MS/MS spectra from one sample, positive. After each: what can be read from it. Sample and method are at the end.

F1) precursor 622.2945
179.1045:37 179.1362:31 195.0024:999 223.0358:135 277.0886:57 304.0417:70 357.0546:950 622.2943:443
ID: Not annotated. tR 12.8 min.

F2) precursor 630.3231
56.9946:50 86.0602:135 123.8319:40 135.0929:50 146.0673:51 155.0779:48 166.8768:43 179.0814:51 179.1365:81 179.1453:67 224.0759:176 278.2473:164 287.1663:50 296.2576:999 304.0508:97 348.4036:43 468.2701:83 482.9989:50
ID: Not annotated. tR 12.8 min.

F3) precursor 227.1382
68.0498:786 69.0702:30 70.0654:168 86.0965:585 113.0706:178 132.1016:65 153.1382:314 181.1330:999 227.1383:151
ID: Likely formula C11H18N2O3 ([M+H]+, ion C11H19N2O3+). Confidence 0.89. tR 12.8 min.
Assigned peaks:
- 68.0498 C4H6N+ (loss of C7H13NO3)
- 70.0654 C4H8N+ (loss of C7H11NO3)
- 86.0965 C5H12N+ (loss of C6H7NO3)
- 113.0706 C5H9N2O+ (loss of C6H10O2)
- 132.1016 C6H14NO2+ (loss of C5H5NO)
- 153.1382 C9H17N2+ (loss of C2H2O3)
- 181.1330 C10H17N2O+ (loss of CH2O2)
- 227.1383 C11H19N2O3+ precursor
Chance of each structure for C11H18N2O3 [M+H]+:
- cyclo(L-Leu-L-4-Hyp), CC(C)CC1NC(=O)C2CC(O)CN2C1=O: 0.12
- CC(C)CC1NC(=O)C2C(O)CCN2C1=O: 0.10
- CCC(C)C1NC(=O)C2C(O)CCN2C1=O: 0.07
- CCC(C)C1NC(=O)C2CCC(O)N2C1=O: 0.04
- Staphyloamide A, CCC(C)C1NC(=O)C2(O)CCCN2C1=O: 0.04
- not listed: 0.63

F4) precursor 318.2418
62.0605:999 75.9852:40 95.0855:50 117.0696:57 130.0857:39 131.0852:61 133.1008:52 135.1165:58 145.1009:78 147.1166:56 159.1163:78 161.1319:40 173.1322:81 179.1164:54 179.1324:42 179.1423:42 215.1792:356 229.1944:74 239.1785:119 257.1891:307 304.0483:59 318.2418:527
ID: [M+H]+ of NAE 18:5, C20H31NO2 (rule-based lipid annotation). tR 12.8 min.
Assigned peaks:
- 62.0605 C2H8NO+
- 95.0855 C7H11+
- 117.0696 C9H9+
- 131.0852 C10H11+ (loss of C10H21NO2)
- 133.1008 C10H13+ (loss of C10H19NO2)
- 135.1165 C10H15+ (loss of C10H17NO2)
- 145.1009 C11H13+ (loss of C9H19NO2)
- 147.1166 C11H15+ (loss of C9H17NO2)
- 159.1163 C12H15+ (loss of C8H17NO2)
- 161.1319 C12H17+ (loss of C8H15NO2)
- 173.1322 C13H17+ (loss of C7H15NO2)
- 179.1423 C12H19O+ (loss of C8H13NO)
- 215.1792 C16H23+ (loss of C4H9NO2)
- 229.1944 C17H25+ (loss of C3H7NO2)
- 239.1785 C18H23+ (loss of C2H9NO2)
- 257.1891 C18H25O+ (loss of C2H7NO)
- 318.2418 C20H32NO2+ precursor

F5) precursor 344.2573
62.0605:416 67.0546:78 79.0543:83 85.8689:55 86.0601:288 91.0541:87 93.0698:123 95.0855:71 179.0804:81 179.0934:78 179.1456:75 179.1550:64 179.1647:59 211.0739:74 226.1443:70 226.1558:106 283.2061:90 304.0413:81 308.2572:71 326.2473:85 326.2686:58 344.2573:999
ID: Fragments are those of a N-acylethanolamine. Mass fits NAE 20:6, C22H33NO2, as [M+H]+. The chain is known only by its carbons and double bonds. tR 12.8 min.
Assigned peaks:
- 62.0605 C2H8NO+
- 67.0546 C5H7+
- 79.0543 C6H7+
- 86.0601 C4H8NO+
- 91.0541 C7H7+
- 93.0698 C7H9+
- 95.0855 C7H11+
- 179.0934 C10H13NO2+•
- 283.2061 C20H27O+ (loss of C2H7NO)
- 326.2473 C22H32NO+ (loss of H2O)
- 344.2573 C22H34NO2+ precursor

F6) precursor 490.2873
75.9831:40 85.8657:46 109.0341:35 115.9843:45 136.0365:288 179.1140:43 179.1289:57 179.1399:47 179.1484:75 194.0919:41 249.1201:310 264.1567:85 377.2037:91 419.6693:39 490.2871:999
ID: No annotation. tR 12.8 min.

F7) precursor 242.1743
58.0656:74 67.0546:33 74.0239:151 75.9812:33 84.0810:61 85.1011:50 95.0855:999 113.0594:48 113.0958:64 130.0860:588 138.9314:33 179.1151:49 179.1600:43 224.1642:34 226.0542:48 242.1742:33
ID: Likely formula C13H23NO3 ([M+H]+, ion C13H24NO3+). Confidence 0.86. tR 12.8 min.
Assigned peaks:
- 58.0656 C3H8N+ (loss of C10H16O3)
- 74.0239 C2H4NO2+ (loss of C11H20O)
- 84.0810 C5H10N+ (loss of C8H14O3)
- 85.1011 C6H13+ (loss of C7H11NO3)
- 95.0855 C7H11+ (loss of C6H13NO3)
- 113.0594 C6H9O2+ (loss of C7H15NO)
- 113.0958 C7H13O+ (loss of C6H11NO2)
- 130.0860 C6H12NO2+ (loss of C7H12O)
- 242.1742 C13H24NO3+ precursor

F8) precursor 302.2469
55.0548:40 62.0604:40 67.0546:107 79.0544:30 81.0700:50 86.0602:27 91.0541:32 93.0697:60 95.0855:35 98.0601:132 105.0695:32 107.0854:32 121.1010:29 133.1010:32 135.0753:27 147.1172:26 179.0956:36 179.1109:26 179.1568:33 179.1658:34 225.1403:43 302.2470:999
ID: The ion is C20H32NO+. Confidence 0.96. tR 12.8 min.
Assigned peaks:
- 55.0548 C4H7+
- 62.0604 C2H8NO+
- 67.0546 C5H7+
- 79.0544 C6H7+
- 81.0700 C6H9+
- 86.0602 C4H8NO+
- 91.0541 C7H7+
- 93.0697 C7H9+
- 95.0855 C7H11+
- 98.0601 C5H8NO+
- 105.0695 C8H9+ (loss of C12H23NO)
- 107.0854 C8H11+ (loss of C12H21NO)
- 121.1010 C9H13+ (loss of C11H19NO)
- 133.1010 C10H13+ (loss of C10H19NO)
- 147.1172 C11H15+ (loss of C9H17NO)
- 302.2470 C20H32NO+ precursor

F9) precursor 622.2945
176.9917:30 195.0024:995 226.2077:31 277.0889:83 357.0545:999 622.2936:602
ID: Unassigned. tR 12.8 min.

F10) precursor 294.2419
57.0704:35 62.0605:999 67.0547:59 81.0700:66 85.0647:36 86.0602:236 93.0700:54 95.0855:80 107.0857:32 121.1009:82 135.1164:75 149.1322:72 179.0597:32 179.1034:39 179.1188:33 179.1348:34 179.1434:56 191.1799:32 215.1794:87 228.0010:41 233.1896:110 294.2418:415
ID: Lipid: NAE 16:3 (C18H31NO2, [M+H]+). tR 12.8 min.
Assigned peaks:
- 62.0605 C2H8NO+
- 67.0547 C5H7+
- 81.0700 C6H9+
- 86.0602 C4H8NO+
- 93.0700 C7H9+
- 95.0855 C7H11+ (loss of C11H21NO2)
- 121.1009 C9H13+ (loss of C9H19NO2)
- 135.1164 C10H15+ (loss of C8H17NO2)
- 149.1322 C11H17+ (loss of C7H15NO2)
- 179.1434 C12H19O+ (loss of C6H13NO)
- 215.1794 C16H23+ (loss of C2H9NO2)
- 233.1896 C16H25O+ (loss of C2H7NO)
- 294.2418 C18H32NO2+ precursor

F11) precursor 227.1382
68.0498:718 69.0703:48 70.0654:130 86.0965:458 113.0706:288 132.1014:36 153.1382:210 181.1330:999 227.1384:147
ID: Likely formula C11H18N2O3 ([M+H]+, ion C11H19N2O3+). Confidence 0.97. tR 12.8 min.
Assigned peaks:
- 68.0498 C4H6N+ (loss of C7H13NO3)
- 69.0703 C5H9+ (loss of C6H10N2O3)
- 70.0654 C4H8N+ (loss of C7H11NO3)
- 86.0965 C5H12N+ (loss of C6H7NO3)
- 113.0706 C5H9N2O+ (loss of C6H10O2)
- 153.1382 C9H17N2+ (loss of C2H2O3)
- 181.1330 C10H17N2O+ (loss of CH2O2)
- 227.1384 C11H19N2O3+ precursor

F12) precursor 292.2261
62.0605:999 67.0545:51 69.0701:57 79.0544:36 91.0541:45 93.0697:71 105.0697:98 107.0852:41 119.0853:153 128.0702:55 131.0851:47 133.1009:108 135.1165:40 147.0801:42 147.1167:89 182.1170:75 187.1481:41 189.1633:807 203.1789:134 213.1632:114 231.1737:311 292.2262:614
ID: NAE 16:4, C18H29NO2, [M+H]+; N-acylethanolamine by its class-specific fragments. tR 12.8 min.
Assigned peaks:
- 62.0605 C2H8NO+
- 67.0545 C5H7+
- 69.0701 C5H9+
- 91.0541 C7H7+
- 93.0697 C7H9+ (loss of C11H21NO2)
- 105.0697 C8H9+ (loss of C10H21NO2)
- 107.0852 C8H11+ (loss of C10H19NO2)
- 119.0853 C9H11+ (loss of C9H19NO2)
- 128.0702 C6H10NO2+ (loss of C12H20)
- 131.0851 C10H11+ (loss of C8H19NO2)
- 133.1009 C10H13+ (loss of C8H17NO2)
- 147.0801 C10H11O+ (loss of C8H19NO)
- 147.1167 C11H15+ (loss of C7H15NO2)
- 182.1170 C10H16NO2+ (loss of C8H14)
- 187.1481 C14H19+ (loss of C4H11NO2)
- 189.1633 C14H21+ (loss of C4H9NO2)
- 203.1789 C15H23+ (loss of C3H7NO2)
- 213.1632 C16H21+ (loss of C2H9NO2)
- 231.1737 C16H23O+ (loss of C2H7NO)
- 292.2262 C18H30NO2+ precursor

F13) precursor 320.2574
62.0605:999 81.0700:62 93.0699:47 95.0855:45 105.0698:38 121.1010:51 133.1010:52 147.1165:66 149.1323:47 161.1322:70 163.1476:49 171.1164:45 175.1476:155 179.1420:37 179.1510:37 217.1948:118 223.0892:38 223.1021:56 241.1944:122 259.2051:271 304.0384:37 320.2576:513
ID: NAE 18:4, C20H33NO2, [M+H]+; N-acylethanolamine by its class-specific fragments. tR 12.8 min.
Assigned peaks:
- 62.0605 C2H8NO+
- 81.0700 C6H9+
- 93.0699 C7H9+
- 95.0855 C7H11+
- 121.1010 C9H13+ (loss of C11H21NO2)
- 133.1010 C10H13+ (loss of C10H21NO2)
- 147.1165 C11H15+ (loss of C9H19NO2)
- 149.1323 C11H17+ (loss of C9H17NO2)
- 161.1322 C12H17+ (loss of C8H17NO2)
- 163.1476 C12H19+ (loss of C8H15NO2)
- 171.1164 C13H15+ (loss of C7H19NO2)
- 175.1476 C13H19+ (loss of C7H15NO2)
- 217.1948 C16H25+ (loss of C4H9NO2)
- 241.1944 C18H25+ (loss of C2H9NO2)
- 259.2051 C18H27O+ (loss of C2H7NO)
- 320.2576 C20H34NO2+ precursor

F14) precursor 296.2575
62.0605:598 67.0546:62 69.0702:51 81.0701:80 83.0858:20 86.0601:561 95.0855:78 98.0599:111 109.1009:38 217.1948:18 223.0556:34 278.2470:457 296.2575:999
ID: Level 3: NAE 16:2 | C18H33NO2 | [M+H]+. tR 12.8 min.
Assigned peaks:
- 62.0605 C2H8NO+
- 67.0546 C5H7+
- 69.0702 C5H9+
- 81.0701 C6H9+
- 86.0601 C4H8NO+
- 95.0855 C7H11+
- 98.0599 C5H8NO+ (loss of C13H26O)
- 109.1009 C8H13+ (loss of C10H21NO2)
- 278.2470 C18H32NO+ (loss of H2O)
- 296.2575 C18H34NO2+ precursor

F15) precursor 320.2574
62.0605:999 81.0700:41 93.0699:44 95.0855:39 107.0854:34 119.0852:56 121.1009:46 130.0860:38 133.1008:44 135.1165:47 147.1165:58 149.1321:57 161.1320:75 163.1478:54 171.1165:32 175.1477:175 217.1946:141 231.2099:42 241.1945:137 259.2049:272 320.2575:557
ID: N-acylethanolamine; NAE 18:4; C20H33NO2; [M+H]+. tR 12.8 min.
Assigned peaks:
- 62.0605 C2H8NO+
- 81.0700 C6H9+
- 93.0699 C7H9+
- 119.0852 C9H11+
- 121.1009 C9H13+ (loss of C11H21NO2)
- 133.1008 C10H13+ (loss of C10H21NO2)
- 135.1165 C10H15+ (loss of C10H19NO2)
- 147.1165 C11H15+ (loss of C9H19NO2)
- 149.1321 C11H17+ (loss of C9H17NO2)
- 161.1320 C12H17+ (loss of C8H17NO2)
- 163.1478 C12H19+ (loss of C8H15NO2)
- 175.1477 C13H19+ (loss of C7H15NO2)
- 217.1946 C16H25+ (loss of C4H9NO2)
- 231.2099 C17H27+ (loss of C3H7NO2)
- 241.1945 C18H25+ (loss of C2H9NO2)
- 259.2049 C18H27O+ (loss of C2H7NO)
- 320.2575 C20H34NO2+ precursor

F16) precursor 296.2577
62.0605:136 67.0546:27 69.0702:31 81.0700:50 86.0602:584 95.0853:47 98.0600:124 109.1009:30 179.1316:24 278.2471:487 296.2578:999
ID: The ion is C18H34NO2+. Confidence 0.99. tR 12.9 min.
Assigned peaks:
- 62.0605 C2H8NO+
- 67.0546 C5H7+
- 69.0702 C5H9+
- 81.0700 C6H9+
- 86.0602 C4H8NO+
- 95.0853 C7H11+
- 98.0600 C5H8NO+ (loss of C13H26O)
- 109.1009 C8H13+ (loss of C10H21NO2)
- 278.2471 C18H32NO+ (loss of H2O)
- 296.2578 C18H34NO2+ precursor

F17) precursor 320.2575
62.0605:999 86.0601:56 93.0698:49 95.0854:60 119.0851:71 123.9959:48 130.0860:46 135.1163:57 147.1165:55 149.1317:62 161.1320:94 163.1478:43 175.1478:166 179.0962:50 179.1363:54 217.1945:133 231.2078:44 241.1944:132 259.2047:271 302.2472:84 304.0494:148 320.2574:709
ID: [M+H]+ of NAE 18:4, C20H33NO2 (rule-based lipid annotation). tR 12.9 min.
Assigned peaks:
- 62.0605 C2H8NO+
- 86.0601 C4H8NO+
- 93.0698 C7H9+
- 95.0854 C7H11+
- 119.0851 C9H11+
- 130.0860 C6H12NO2+ (loss of C14H22)
- 135.1163 C10H15+ (loss of C10H19NO2)
- 147.1165 C11H15+ (loss of C9H19NO2)
- 149.1317 C11H17+ (loss of C9H17NO2)
- 161.1320 C12H17+ (loss of C8H17NO2)
- 163.1478 C12H19+ (loss of C8H15NO2)
- 175.1478 C13H19+ (loss of C7H15NO2)
- 217.1945 C16H25+ (loss of C4H9NO2)
- 241.1944 C18H25+ (loss of C2H9NO2)
- 259.2047 C18H27O+ (loss of C2H7NO)
- 302.2472 C20H32NO+ (loss of H2O)
- 320.2574 C20H34NO2+ precursor

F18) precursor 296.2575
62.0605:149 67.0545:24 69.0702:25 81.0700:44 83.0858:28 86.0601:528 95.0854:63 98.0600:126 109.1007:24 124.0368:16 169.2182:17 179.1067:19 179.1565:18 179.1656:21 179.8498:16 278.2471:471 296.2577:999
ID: The ion is C18H34NO2+. Confidence 0.99. tR 12.9 min.
Assigned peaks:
- 62.0605 C2H8NO+
- 67.0545 C5H7+
- 69.0702 C5H9+
- 81.0700 C6H9+
- 83.0858 C6H11+
- 86.0601 C4H8NO+
- 95.0854 C7H11+
- 98.0600 C5H8NO+ (loss of C13H26O)
- 109.1007 C8H13+ (loss of C10H21NO2)
- 278.2471 C18H32NO+ (loss of H2O)
- 296.2577 C18H34NO2+ precursor

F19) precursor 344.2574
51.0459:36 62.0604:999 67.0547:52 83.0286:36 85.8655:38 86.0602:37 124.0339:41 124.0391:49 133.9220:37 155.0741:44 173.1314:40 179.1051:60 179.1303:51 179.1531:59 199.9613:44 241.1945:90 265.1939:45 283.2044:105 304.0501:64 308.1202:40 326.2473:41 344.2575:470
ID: [M+H]+ of NAE 20:6, C22H33NO2 (rule-based lipid annotation). tR 12.9 min.
Assigned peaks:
- 62.0604 C2H8NO+
- 67.0547 C5H7+
- 124.0391 C6H6NO2+
- 241.1945 C18H25+ (loss of C4H9NO2)
- 265.1939 C20H25+ (loss of C2H9NO2)
- 283.2044 C20H27O+ (loss of C2H7NO)
- 326.2473 C22H32NO+ (loss of H2O)
- 344.2575 C22H34NO2+ precursor

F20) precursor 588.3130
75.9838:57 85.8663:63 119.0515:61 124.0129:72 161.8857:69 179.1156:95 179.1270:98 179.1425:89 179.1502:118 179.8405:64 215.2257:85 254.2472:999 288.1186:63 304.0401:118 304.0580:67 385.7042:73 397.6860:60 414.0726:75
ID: Unassigned. tR 12.9 min.

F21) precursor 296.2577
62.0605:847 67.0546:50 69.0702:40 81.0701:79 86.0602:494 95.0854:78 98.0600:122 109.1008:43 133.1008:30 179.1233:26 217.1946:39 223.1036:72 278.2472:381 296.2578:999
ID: N-acylethanolamine; NAE 16:2; C18H33NO2; [M+H]+. Double-bond position and branching are not determined. tR 12.9 min.
Assigned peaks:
- 62.0605 C2H8NO+
- 67.0546 C5H7+
- 69.0702 C5H9+
- 81.0701 C6H9+
- 86.0602 C4H8NO+
- 95.0854 C7H11+
- 98.0600 C5H8NO+ (loss of C13H26O)
- 109.1008 C8H13+ (loss of C10H21NO2)
- 217.1946 C16H25+ (loss of C2H9NO2)
- 278.2472 C18H32NO+ (loss of H2O)
- 296.2578 C18H34NO2+ precursor

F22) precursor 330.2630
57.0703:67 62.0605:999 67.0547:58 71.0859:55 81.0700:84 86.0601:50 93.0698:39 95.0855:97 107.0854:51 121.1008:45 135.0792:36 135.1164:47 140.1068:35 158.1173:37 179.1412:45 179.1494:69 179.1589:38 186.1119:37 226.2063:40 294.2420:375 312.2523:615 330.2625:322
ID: Likely formula C18H35NO4 ([M+H]+, ion C18H36NO4+). Confidence 0.94. tR 13.0 min.
Assigned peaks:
- 57.0703 C4H9+
- 62.0605 C2H8NO+
- 67.0547 C5H7+
- 71.0859 C5H11+
- 81.0700 C6H9+
- 86.0601 C4H8NO+
- 95.0855 C7H11+
- 107.0854 C8H11+
- 121.1008 C9H13+
- 135.1164 C10H15+ (loss of C8H21NO4)
- 294.2420 C18H32NO2+ (loss of 2 H2O)
- 312.2523 C18H34NO3+ (loss of H2O)
- 330.2625 C18H36NO4+ precursor
Chance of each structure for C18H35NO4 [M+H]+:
- O=C(O)CCCCCCCCCCCCCCC(=O)NCCO (in silico): 0.14
- not listed: 0.86

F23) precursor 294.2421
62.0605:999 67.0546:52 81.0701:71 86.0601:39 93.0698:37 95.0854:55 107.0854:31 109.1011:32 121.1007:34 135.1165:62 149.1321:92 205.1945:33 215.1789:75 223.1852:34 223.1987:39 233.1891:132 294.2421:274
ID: NAE 16:3, C18H31NO2, [M+H]+; N-acylethanolamine by its class-specific fragments. Possibly an in-source product of F22. tR 13.0 min.
Assigned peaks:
- 62.0605 C2H8NO+
- 67.0546 C5H7+
- 81.0701 C6H9+
- 95.0854 C7H11+ (loss of C11H21NO2)
- 135.1165 C10H15+ (loss of C8H17NO2)
- 149.1321 C11H17+ (loss of C7H15NO2)
- 215.1789 C16H23+ (loss of C2H9NO2)
- 233.1891 C16H25O+ (loss of C2H7NO)
- 294.2421 C18H32NO2+ precursor

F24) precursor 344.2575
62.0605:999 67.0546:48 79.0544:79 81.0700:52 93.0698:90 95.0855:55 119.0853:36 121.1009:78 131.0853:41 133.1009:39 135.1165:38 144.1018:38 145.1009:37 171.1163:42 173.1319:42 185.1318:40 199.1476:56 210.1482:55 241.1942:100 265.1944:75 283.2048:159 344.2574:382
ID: [M+H]+ of NAE 20:6, C22H33NO2 (rule-based lipid annotation). tR 13.0 min.
Assigned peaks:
- 62.0605 C2H8NO+
- 67.0546 C5H7+
- 79.0544 C6H7+
- 81.0700 C6H9+
- 93.0698 C7H9+
- 95.0855 C7H11+
- 121.1009 C9H13+
- 131.0853 C10H11+
- 171.1163 C13H15+ (loss of C9H19NO2)
- 173.1319 C13H17+ (loss of C9H17NO2)
- 185.1318 C14H17+ (loss of C8H17NO2)
- 199.1476 C15H19+ (loss of C7H15NO2)
- 210.1482 C12H20NO2+ (loss of C10H14)
- 241.1942 C18H25+ (loss of C4H9NO2)
- 265.1944 C20H25+ (loss of C2H9NO2)
- 283.2048 C20H27O+ (loss of C2H7NO)
- 344.2574 C22H34NO2+ precursor

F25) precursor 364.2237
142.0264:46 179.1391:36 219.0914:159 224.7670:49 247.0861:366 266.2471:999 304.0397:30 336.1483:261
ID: No annotation. tR 13.0 min.

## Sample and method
Method: positive ionization, MS/MS, C18 HPLC-HRMS
Run type: pooled QC
Project: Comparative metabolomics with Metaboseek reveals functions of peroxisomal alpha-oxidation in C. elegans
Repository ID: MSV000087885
